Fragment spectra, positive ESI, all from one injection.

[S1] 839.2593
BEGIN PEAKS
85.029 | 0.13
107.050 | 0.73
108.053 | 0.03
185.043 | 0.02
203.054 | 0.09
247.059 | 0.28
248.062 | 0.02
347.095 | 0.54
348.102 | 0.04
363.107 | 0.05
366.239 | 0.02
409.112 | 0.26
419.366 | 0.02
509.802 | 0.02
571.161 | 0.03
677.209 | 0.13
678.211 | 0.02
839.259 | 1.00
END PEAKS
C36H48NaO21+; most likely C36H48O21 as [M+Na]+. No structure assigned. (p = 0.98). tR 537 s.
Assigned peaks: 85.029 = C4H5O2+; 107.050 = C7H7O+; 203.054 = C6H12NaO6+; 247.059 = C11H12NaO5+; 363.107 = C16H20NaO8+; 409.112 = C17H22NaO10+; 677.209 = C30H38NaO16+; 839.259 = C36H48NaO21+ precursor

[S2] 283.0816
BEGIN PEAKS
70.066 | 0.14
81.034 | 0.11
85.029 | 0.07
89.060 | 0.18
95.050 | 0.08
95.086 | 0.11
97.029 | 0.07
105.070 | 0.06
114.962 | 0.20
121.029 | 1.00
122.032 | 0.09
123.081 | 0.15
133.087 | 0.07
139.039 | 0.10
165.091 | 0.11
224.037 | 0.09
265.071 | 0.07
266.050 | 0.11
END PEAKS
Ion C13H15O7+; neutral C13H14O7, RDBE 7; structure open. tR 546 s.
Assigned peaks: 81.034 = C5H5O+; 85.029 = C4H5O2+; 89.060 = C4H9O2+; 95.050 = C6H7O+; 95.086 = C7H11+; 97.029 = C5H5O2+; 105.070 = C8H9+; 121.029 = C7H5O2+; 123.081 = C8H11O+; 139.039 = C7H7O3+; 165.091 = C10H13O2+; 265.071 = C13H13O6+ loss of H2O

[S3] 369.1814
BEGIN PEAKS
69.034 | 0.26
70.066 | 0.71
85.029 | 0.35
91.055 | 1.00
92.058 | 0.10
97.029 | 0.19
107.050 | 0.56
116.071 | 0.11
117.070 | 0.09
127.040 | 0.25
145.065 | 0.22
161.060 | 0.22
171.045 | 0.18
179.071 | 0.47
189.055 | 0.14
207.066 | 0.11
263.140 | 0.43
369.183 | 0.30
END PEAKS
C21H25N2O4+; most likely C21H24N2O4 as [M+H]+. No structure assigned. (p = 0.96). tR 544 s.
Assigned peaks: 69.034 = C4H5O+; 70.066 = C4H8N+; 85.029 = C4H5O2+; 91.055 = C7H7+; 97.029 = C5H5O2+; 107.050 = C7H7O+; 116.071 = C5H10NO2+; 117.070 = C9H9+; 127.040 = C6H7O3+; 145.065 = C10H9O+; 161.060 = C10H9O2+; 171.045 = C11H7O2+; 179.071 = C10H11O3+; 189.055 = C11H9O3+; 207.066 = C11H11O4+; 263.140 = C14H19N2O3+; 369.183 = C21H25N2O4+ precursor

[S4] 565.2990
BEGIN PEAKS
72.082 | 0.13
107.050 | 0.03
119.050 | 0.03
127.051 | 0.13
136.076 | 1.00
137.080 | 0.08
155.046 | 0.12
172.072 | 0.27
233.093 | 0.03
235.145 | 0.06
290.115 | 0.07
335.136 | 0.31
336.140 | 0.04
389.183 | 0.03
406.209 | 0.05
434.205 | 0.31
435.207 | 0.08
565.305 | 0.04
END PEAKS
C26H41N6O8+; most likely C26H40N6O8 as [M+H]+. No structure assigned. (p = 1.00). tR 545 s.
Assigned peaks: 72.082 = C4H10N+; 127.051 = C5H7N2O2+; 136.076 = C8H10NO+; 155.046 = C6H7N2O3+; 172.072 = C6H10N3O3+; 235.145 = C13H19N2O2+; 290.115 = C14H16N3O4+; 335.136 = C15H19N4O5+; 406.209 = C19H28N5O5+; 434.205 = C20H28N5O6+; 565.305 = C26H41N6O8+ precursor

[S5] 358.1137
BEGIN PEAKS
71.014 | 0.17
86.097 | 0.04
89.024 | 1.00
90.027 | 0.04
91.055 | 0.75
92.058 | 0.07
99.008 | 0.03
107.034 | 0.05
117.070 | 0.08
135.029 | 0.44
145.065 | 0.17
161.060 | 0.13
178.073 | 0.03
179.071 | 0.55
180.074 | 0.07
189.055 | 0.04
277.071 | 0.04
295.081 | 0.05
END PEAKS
Ion formula C15H20NO9+; adduct and structure open. (p = 0.98). tR 544 s.
Assigned peaks: 71.014 = C3H3O2+; 89.024 = C3H5O3+; 91.055 = C7H7+; 107.034 = C3H7O4+; 117.070 = C9H9+; 135.029 = C4H7O5+; 145.065 = C10H9O+; 161.060 = C10H9O2+; 179.071 = C10H11O3+; 189.055 = C11H9O3+

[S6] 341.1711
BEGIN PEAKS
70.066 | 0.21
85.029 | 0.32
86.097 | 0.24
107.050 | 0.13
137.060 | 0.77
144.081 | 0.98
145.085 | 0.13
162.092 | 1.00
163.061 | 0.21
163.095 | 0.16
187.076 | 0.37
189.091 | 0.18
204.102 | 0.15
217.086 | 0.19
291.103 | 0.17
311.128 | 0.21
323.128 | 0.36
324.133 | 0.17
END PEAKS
C16H25N2O6+; most likely C16H21NO6 as [M+NH4]+. No structure assigned. (p = 0.94). tR 527 s.
Assigned peaks: 70.066 = C4H8N+; 85.029 = C4H5O2+; 86.097 = C5H12N+; 107.050 = C7H7O+; 137.060 = C8H9O2+; 144.081 = C10H10N+; 162.092 = C10H12NO+; 163.061 = C6H11O5+; 187.076 = C12H11O2+; 189.091 = C12H13O2+; 204.102 = C12H14NO2+; 217.086 = C13H13O3+
Ranked candidates for C16H21NO6 [M+NH4]+: OCC1OC(OCCc2c[nH]c3ccccc23)C(O)C(O)C1O (10%); OCCc1cn(C2OC(CO)C(O)C(O)C2O)c2ccccc12 (in silico) (3%); none of these (87%)

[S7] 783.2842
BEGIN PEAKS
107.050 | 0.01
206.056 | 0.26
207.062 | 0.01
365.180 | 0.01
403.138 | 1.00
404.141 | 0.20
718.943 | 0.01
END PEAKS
Ion formula C38H48NaO16+; adduct and structure open. (p = 0.96). tR 527 s.
Assigned peaks: 206.056 = C9H11NaO4+•; 403.138 = C19H24NaO8+

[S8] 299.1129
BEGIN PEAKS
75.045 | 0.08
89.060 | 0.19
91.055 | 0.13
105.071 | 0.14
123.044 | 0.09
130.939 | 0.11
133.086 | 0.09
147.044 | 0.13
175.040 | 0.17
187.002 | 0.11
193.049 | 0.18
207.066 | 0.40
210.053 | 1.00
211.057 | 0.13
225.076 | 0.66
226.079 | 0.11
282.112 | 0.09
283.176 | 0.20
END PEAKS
C14H19O7+; most likely C14H18O7 as [M+H]+. No structure assigned. (p = 0.83). tR 524 s.
Assigned peaks: 75.045 = C3H7O2+; 89.060 = C4H9O2+; 91.055 = C7H7+; 105.071 = C8H9+; 123.044 = C7H7O2+; 133.086 = C6H13O3+; 147.044 = C9H7O2+; 207.066 = C11H11O4+ loss of C3H8O3; 210.053 = C10H10O5+•; 225.076 = C11H13O5+ loss of C3H6O2
Ranked candidates for C14H18O7 [M+H]+: COc1cc(C=CC(=O)O)cc(OC)c1OCC(O)CO (in silico) (5%); COc1cc(C=CC(=O)O)cc(OC)c1OC(CO)CO (in silico) (5%); none of these (90%)

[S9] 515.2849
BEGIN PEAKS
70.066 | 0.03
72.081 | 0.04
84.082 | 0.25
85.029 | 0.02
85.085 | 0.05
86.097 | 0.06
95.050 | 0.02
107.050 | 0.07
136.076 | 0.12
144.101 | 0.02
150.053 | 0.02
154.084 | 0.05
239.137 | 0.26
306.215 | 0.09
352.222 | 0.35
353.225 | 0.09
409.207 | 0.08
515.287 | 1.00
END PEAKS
C25H40N4NaO6+; most likely C25H40N4O6 as [M+Na]+. No structure assigned. (p = 0.97). tR 531 s.
Assigned peaks: 70.066 = C4H8N+; 72.081 = C4H10N+; 84.082 = C5H10N+; 85.029 = C4H5O2+; 86.097 = C5H12N+; 95.050 = C6H7O+; 107.050 = C7H7O+; 136.076 = C8H10NO+; 150.053 = C6H9NNaO2+; 154.084 = C6H13NNaO2+; 239.137 = C10H20N2NaO3+; 352.222 = C16H31N3NaO4+; 409.207 = C17H30N4NaO6+; 515.287 = C25H40N4NaO6+ precursor

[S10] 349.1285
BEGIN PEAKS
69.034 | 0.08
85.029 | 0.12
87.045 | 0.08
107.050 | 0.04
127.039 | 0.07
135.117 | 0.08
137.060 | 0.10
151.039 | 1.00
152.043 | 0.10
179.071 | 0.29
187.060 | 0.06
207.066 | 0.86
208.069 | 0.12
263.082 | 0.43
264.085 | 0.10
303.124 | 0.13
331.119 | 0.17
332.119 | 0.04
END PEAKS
C18H21O7+; most likely C18H20O7 as [M+H]+. No structure assigned. (p = 0.98). tR 548 s.
Assigned peaks: 69.034 = C4H5O+; 85.029 = C4H5O2+; 87.045 = C4H7O2+; 127.039 = C6H7O3+; 135.117 = C10H15+; 137.060 = C8H9O2+; 151.039 = C8H7O3+; 179.071 = C10H11O3+; 187.060 = C8H11O5+; 207.066 = C11H11O4+; 303.124 = C17H19O5+ loss of CH2O2; 331.119 = C18H19O6+ loss of H2O
Ranked candidates for C18H20O7 [M+H]+: COc1cc(C(=O)C(CO)c2cc(OC)c(O)c(OC)c2)ccc1O (10%); none of these (90%)

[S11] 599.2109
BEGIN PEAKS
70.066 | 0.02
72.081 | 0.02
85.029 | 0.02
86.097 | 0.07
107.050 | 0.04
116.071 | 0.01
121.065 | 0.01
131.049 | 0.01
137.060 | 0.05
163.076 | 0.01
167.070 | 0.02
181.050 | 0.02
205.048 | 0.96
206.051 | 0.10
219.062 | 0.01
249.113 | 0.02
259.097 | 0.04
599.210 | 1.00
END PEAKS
C29H36NaO12+; most likely C29H36O12 as [M+Na]+. No structure assigned. (p = 0.96). tR 546 s.
Assigned peaks: 107.050 = C7H7O+; 137.060 = C8H9O2+; 205.048 = C9H10NaO4+; 259.097 = C15H15O4+; 599.210 = C29H36NaO12+ precursor

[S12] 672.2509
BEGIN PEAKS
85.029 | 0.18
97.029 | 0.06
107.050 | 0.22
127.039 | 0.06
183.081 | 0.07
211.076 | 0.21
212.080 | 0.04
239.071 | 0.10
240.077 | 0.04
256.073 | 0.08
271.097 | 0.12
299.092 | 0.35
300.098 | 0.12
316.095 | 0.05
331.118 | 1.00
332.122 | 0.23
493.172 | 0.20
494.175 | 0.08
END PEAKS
C30H42NO16+; most likely C30H38O16 as [M+NH4]+. No structure assigned. Likely class: Organooxygen compounds. (p = 0.98). tR 554 s.
Assigned peaks: 85.029 = C4H5O2+; 97.029 = C5H5O2+; 107.050 = C7H7O+; 127.039 = C6H7O3+; 183.081 = C13H11O+; 211.076 = C14H11O2+; 239.071 = C15H11O3+; 271.097 = C16H15O4+; 299.092 = C17H15O5+; 331.118 = C18H19O6+; 493.172 = C24H29O11+

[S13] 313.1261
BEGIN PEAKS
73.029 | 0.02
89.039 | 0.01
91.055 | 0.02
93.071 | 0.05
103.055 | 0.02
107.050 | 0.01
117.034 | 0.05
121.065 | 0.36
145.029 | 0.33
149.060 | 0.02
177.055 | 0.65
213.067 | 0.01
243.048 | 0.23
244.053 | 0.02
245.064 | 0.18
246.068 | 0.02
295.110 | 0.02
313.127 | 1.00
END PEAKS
C13H22NaO7+; most likely C13H22O7 as [M+Na]+. No structure assigned. Another ion of the same compound would help confirm this. (p = 0.91). tR 533 s.
Assigned peaks: 93.071 = C7H9+; 117.034 = C8H5O+; 121.065 = C8H9O+; 145.029 = C9H5O2+; 177.055 = C10H9O3+; 243.048 = C8H12NaO7+ loss of C5H10; 245.064 = C8H14NaO7+ loss of C5H8; 313.127 = C13H22NaO7+ precursor

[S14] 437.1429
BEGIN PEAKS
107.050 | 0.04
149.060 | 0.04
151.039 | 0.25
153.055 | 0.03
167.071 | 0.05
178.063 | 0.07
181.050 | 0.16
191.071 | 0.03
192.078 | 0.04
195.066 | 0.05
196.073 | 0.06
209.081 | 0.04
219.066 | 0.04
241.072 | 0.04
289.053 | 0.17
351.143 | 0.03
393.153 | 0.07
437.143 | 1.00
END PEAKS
C19H26NaO10+; most likely C19H26O10 as [M+Na]+. No structure assigned. (p = 0.98). tR 550 s.
Assigned peaks: 107.050 = C7H7O+; 149.060 = C9H9O2+; 151.039 = C8H7O3+; 153.055 = C8H9O3+; 167.071 = C9H11O3+; 178.063 = C10H10O3+•; 181.050 = C9H9O4+; 191.071 = C11H11O3+; 192.078 = C11H12O3+•; 195.066 = C10H11O4+; 209.081 = C11H13O4+; 219.066 = C12H11O4+; 241.072 = C11H13O6+; 289.053 = C9H14NaO9+; 351.143 = C16H24NaO7+ loss of C3H2O3; 437.143 = C19H26NaO10+ precursor
Ranked candidates for C19H26O10 [M+Na]+: CC(CCc1ccc(O)cc1)OC1OC(COC(=O)CC(=O)O)C(O)C(O)C1O (in silico) (10%); CC(C)c1ccc(CO)c(OC2OC(COC(=O)CC(=O)O)C(O)C(O)C2O)c1 (4%); none of these (86%)

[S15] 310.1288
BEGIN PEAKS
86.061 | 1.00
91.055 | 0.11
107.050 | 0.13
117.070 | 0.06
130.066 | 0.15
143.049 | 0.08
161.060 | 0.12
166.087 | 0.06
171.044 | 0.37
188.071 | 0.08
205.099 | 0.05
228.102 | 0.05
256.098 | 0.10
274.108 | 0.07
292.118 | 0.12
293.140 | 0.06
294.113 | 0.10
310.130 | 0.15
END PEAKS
C15H20NO6+; most likely C15H19NO6 as [M+H]+. No structure assigned. (p = 0.98). tR 541 s.
Assigned peaks: 86.061 = C4H8NO+; 91.055 = C7H7+; 107.050 = C7H7O+; 117.070 = C9H9+; 130.066 = C9H8N+; 143.049 = C10H7O+; 161.060 = C10H9O2+; 166.087 = C9H12NO2+; 188.071 = C11H10NO2+; 228.102 = C14H14NO2+ loss of CH6O4; 256.098 = C15H14NO3+ loss of 3 H2O; 274.108 = C15H16NO4+ loss of 2 H2O; 310.130 = C15H20NO6+ precursor

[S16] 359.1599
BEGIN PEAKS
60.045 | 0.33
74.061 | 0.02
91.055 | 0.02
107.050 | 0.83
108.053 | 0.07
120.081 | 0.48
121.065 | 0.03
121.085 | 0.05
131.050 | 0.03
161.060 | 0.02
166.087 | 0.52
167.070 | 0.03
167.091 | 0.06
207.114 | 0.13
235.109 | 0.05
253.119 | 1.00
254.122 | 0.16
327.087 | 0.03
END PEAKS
C19H23N2O5+; most likely C19H22N2O5 as [M+H]+. No structure assigned. (p = 0.96). tR 551 s.
Assigned peaks: 60.045 = C2H6NO+; 107.050 = C7H7O+; 120.081 = C8H10N+; 166.087 = C9H12NO2+; 207.114 = C11H15N2O2+; 235.109 = C12H15N2O3+; 253.119 = C12H17N2O4+

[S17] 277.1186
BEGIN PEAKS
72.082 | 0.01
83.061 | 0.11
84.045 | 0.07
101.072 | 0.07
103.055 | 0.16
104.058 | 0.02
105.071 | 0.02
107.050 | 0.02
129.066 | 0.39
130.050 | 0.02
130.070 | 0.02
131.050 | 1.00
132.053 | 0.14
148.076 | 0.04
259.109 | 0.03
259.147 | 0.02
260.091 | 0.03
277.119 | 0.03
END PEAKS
C14H17N2O4+; most likely C14H16N2O4 as [M+H]+. No structure assigned. (p = 0.96). tR 541 s.
Assigned peaks: 83.061 = C4H7N2+; 84.045 = C4H6NO+; 101.072 = C4H9N2O+; 103.055 = C8H7+; 129.066 = C5H9N2O2+; 131.050 = C9H7O+; 277.119 = C14H17N2O4+ precursor
Ranked candidates for C14H16N2O4 [M+H]+: NC(=O)CCC(NC(=O)C=Cc1ccccc1)C(=O)O (in silico) (20%); none of these (80%)

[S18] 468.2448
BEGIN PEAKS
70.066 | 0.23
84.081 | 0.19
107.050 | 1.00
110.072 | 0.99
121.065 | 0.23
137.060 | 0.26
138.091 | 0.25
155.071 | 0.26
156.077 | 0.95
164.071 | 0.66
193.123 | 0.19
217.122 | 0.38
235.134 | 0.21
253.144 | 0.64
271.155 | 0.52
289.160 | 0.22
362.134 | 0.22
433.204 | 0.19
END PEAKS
Ion formula C20H38NO11+; adduct and structure open. (p = 0.95). tR 537 s.
Assigned peaks: 107.050 = C7H7O+; 121.065 = C8H9O+; 137.060 = C8H9O2+; 155.071 = C8H11O3+; 164.071 = C9H10NO2+; 193.123 = C12H17O2+; 217.122 = C14H17O2+; 235.134 = C14H19O3+; 253.144 = C14H21O4+; 271.155 = C14H23O5+

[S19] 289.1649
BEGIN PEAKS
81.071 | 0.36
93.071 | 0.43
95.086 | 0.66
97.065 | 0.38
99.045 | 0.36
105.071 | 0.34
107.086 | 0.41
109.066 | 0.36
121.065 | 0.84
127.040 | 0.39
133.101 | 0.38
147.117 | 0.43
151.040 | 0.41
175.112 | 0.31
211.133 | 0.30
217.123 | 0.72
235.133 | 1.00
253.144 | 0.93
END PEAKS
Ion formula C14H25O6+; adduct and structure open. (p = 0.91). tR 555 s.
Assigned peaks: 81.071 = C6H9+; 93.071 = C7H9+; 95.086 = C7H11+; 97.065 = C6H9O+; 99.045 = C5H7O2+; 105.071 = C8H9+; 107.086 = C8H11+; 109.066 = C7H9O+; 121.065 = C8H9O+; 127.040 = C6H7O3+; 133.101 = C10H13+; 147.117 = C11H15+; 151.040 = C8H7O3+; 175.112 = C12H15O+; 211.133 = C12H19O3+ loss of C2H6O3; 217.123 = C14H17O2+ loss of H8O4; 235.133 = C14H19O3+ loss of 3 H2O; 253.144 = C14H21O4+ loss of 2 H2O

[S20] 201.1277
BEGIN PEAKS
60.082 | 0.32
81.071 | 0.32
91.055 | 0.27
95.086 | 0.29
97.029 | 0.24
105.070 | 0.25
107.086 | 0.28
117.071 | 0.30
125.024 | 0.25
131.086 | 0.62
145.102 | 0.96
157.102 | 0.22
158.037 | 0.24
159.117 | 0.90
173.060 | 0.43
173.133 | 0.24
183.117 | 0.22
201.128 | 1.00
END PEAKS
Ion formula C14H17O+; adduct and structure open. (p = 0.93). tR 549 s.
Assigned peaks: 81.071 = C6H9+; 91.055 = C7H7+; 95.086 = C7H11+; 105.070 = C8H9+ loss of C6H8O; 107.086 = C8H11+ loss of C6H6O; 117.071 = C9H9+ loss of C5H8O; 131.086 = C10H11+ loss of C4H6O; 145.102 = C11H13+ loss of C3H4O; 157.102 = C12H13+ loss of C2H4O; 159.117 = C12H15+ loss of C2H2O; 173.133 = C13H17+ loss of CO; 201.128 = C14H17O+ precursor

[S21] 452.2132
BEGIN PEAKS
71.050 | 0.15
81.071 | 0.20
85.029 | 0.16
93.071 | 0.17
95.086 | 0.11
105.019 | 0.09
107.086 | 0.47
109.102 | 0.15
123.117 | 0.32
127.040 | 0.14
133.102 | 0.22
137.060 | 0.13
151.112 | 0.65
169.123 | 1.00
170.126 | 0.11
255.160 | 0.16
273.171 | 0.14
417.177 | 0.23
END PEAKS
C19H34NO11+; most likely C19H30O11 as [M+NH4]+. No structure assigned. (p = 0.97). tR 548 s.
Assigned peaks: 71.050 = C4H7O+; 81.071 = C6H9+; 85.029 = C4H5O2+; 93.071 = C7H9+; 95.086 = C7H11+; 105.019 = C3H5O4+; 107.086 = C8H11+; 109.102 = C8H13+; 123.117 = C9H15+; 127.040 = C6H7O3+; 133.102 = C10H13+; 137.060 = C8H9O2+; 151.112 = C10H15O+; 169.123 = C10H17O2+; 255.160 = C14H23O4+; 273.171 = C14H25O5+; 417.177 = C19H29O10+ loss of H2O + NH3

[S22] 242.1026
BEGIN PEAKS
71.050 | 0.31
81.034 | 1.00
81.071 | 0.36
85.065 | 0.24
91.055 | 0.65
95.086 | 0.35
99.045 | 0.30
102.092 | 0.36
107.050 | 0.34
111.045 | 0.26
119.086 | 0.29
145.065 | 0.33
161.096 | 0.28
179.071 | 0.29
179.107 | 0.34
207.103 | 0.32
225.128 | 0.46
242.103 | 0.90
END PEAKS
Ion formula C11H16NO5+; adduct and structure open. (p = 1.00). tR 552 s.
Assigned peaks: 71.050 = C4H7O+; 81.034 = C5H5O+; 81.071 = C6H9+; 85.065 = C5H9O+; 91.055 = C7H7+; 95.086 = C7H11+; 99.045 = C5H7O2+; 107.050 = C7H7O+; 111.045 = C6H7O2+; 119.086 = C9H11+; 145.065 = C10H9O+ loss of CH7NO4; 179.071 = C10H11O3+ loss of CH5NO2; 242.103 = C11H16NO5+ precursor

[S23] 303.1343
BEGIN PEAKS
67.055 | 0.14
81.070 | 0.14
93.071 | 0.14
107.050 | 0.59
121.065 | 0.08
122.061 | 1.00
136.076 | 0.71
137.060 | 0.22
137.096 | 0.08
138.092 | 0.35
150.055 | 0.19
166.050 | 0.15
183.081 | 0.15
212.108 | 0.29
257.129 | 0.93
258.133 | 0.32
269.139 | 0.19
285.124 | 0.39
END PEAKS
Ion formula C16H19N2O4+; adduct and structure open. (p = 0.98). tR 554 s.
Assigned peaks: 67.055 = C5H7+; 81.070 = C6H9+; 93.071 = C7H9+; 107.050 = C7H7O+; 121.065 = C8H9O+; 122.061 = C7H8NO+; 136.076 = C8H10NO+; 137.060 = C8H9O2+; 137.096 = C9H13O+; 138.092 = C8H12NO+; 150.055 = C8H8NO2+; 166.050 = C8H8NO3+; 183.081 = C13H11O+; 212.108 = C14H14NO+ loss of C2H5NO3; 257.129 = C15H17N2O2+ loss of CH2O2; 285.124 = C16H17N2O3+ loss of H2O

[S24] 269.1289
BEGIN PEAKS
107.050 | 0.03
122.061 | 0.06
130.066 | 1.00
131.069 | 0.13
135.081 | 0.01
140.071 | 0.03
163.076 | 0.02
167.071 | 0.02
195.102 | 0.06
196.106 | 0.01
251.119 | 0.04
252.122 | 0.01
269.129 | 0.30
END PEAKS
C16H17N2O2+; most likely C16H16N2O2 as [M+H]+. No structure assigned. (p = 0.97). tR 544 s.
Assigned peaks: 122.061 = C7H8NO+; 130.066 = C9H8N+; 251.119 = C16H15N2O+ loss of H2O; 269.129 = C16H17N2O2+ precursor

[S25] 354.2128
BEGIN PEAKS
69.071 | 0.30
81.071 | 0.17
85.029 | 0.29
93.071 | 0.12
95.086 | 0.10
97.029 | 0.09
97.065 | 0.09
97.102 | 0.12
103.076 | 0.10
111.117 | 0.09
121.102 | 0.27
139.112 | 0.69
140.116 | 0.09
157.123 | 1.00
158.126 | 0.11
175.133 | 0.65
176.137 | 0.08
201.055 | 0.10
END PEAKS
C15H32NO8+; most likely C15H28O8 as [M+NH4]+. No structure assigned. (p = 0.95). tR 557 s.
Assigned peaks: 69.071 = C5H9+; 81.071 = C6H9+; 85.029 = C4H5O2+; 93.071 = C7H9+; 95.086 = C7H11+; 97.029 = C5H5O2+; 97.065 = C6H9O+; 97.102 = C7H13+; 103.076 = C5H11O2+; 111.117 = C8H15+; 121.102 = C9H13+; 139.112 = C9H15O+; 157.123 = C9H17O2+; 175.133 = C9H19O3+

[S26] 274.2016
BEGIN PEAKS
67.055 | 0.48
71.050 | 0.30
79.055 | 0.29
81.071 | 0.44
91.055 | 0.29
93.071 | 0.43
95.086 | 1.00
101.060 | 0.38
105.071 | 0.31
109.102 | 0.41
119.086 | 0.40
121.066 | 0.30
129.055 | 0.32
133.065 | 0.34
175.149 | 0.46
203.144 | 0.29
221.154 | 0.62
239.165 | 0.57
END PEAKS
C14H28NO4+; most likely C14H24O4 as [M+NH4]+. No structure assigned. (p = 0.82). tR 525 s.
Assigned peaks: 67.055 = C5H7+; 71.050 = C4H7O+; 79.055 = C6H7+; 81.071 = C6H9+; 91.055 = C7H7+; 93.071 = C7H9+; 95.086 = C7H11+; 101.060 = C5H9O2+; 105.071 = C8H9+; 109.102 = C8H13+; 119.086 = C9H11+; 121.066 = C8H9O+; 129.055 = C6H9O3+; 133.065 = C9H9O+; 175.149 = C13H19+ loss of CH9NO4; 203.144 = C14H19O+ loss of H9NO3; 221.154 = C14H21O2+ loss of 2 H2O + NH3; 239.165 = C14H23O3+ loss of H2O + NH3

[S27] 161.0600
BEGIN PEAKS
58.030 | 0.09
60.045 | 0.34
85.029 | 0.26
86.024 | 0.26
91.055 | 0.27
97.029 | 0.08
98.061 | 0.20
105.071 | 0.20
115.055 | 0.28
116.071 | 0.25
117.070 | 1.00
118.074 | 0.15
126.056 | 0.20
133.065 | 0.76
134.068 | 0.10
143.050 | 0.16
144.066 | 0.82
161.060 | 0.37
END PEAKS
Ion formula C10H9O2+; adduct and structure open. Possibly formed in the source. (p = 1.00). tR 539 s.
Assigned peaks: 85.029 = C4H5O2+ loss of C6H4; 91.055 = C7H7+ loss of C3H2O2; 97.029 = C5H5O2+ loss of C5H4; 105.071 = C8H9+ loss of C2O2; 115.055 = C9H7+ loss of CH2O2; 117.070 = C9H9+ loss of CO2; 133.065 = C9H9O+ loss of CO; 143.050 = C10H7O+ loss of H2O; 161.060 = C10H9O2+ precursor

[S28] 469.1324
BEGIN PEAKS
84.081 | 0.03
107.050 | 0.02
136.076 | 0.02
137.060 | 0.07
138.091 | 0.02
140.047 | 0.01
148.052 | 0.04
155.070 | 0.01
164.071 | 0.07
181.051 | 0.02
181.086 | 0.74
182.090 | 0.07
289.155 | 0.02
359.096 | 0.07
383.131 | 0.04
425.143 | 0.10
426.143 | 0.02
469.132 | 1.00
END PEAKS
C19H26NaO12+; most likely C19H26O12 as [M+Na]+. No structure assigned. (p = 0.97). tR 544 s.
Assigned peaks: 137.060 = C8H9O2+; 181.086 = C10H13O3+; 425.143 = C18H26NaO10+ loss of CO2; 469.132 = C19H26NaO12+ precursor
Ranked candidates for C19H26O12 [M+Na]+: COc1cc(COC2OC(COC(=O)CC(=O)O)C(O)C(O)C2O)cc(OC)c1OC (in silico) (19%); none of these (81%)

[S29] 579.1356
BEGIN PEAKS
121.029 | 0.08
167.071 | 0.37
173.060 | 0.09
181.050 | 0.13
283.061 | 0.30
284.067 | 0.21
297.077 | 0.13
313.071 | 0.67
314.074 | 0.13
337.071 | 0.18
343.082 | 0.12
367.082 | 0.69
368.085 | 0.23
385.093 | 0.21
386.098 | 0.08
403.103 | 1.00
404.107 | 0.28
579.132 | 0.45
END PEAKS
C26H27O15+; most likely C26H26O15 as [M+H]+. No structure assigned. (p = 0.99). tR 552 s.
Assigned peaks: 121.029 = C7H5O2+; 167.071 = C9H11O3+; 173.060 = C11H9O2+; 181.050 = C9H9O4+; 283.061 = C16H11O5+; 297.077 = C17H13O5+; 313.071 = C17H13O6+; 343.082 = C18H15O7+; 367.082 = C20H15O7+; 385.093 = C20H17O8+; 403.103 = C20H19O9+; 579.132 = C26H27O15+ precursor

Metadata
Source: Cyrtopodium glutiniferum
Acquired on: Q Exactive Plus
Preparation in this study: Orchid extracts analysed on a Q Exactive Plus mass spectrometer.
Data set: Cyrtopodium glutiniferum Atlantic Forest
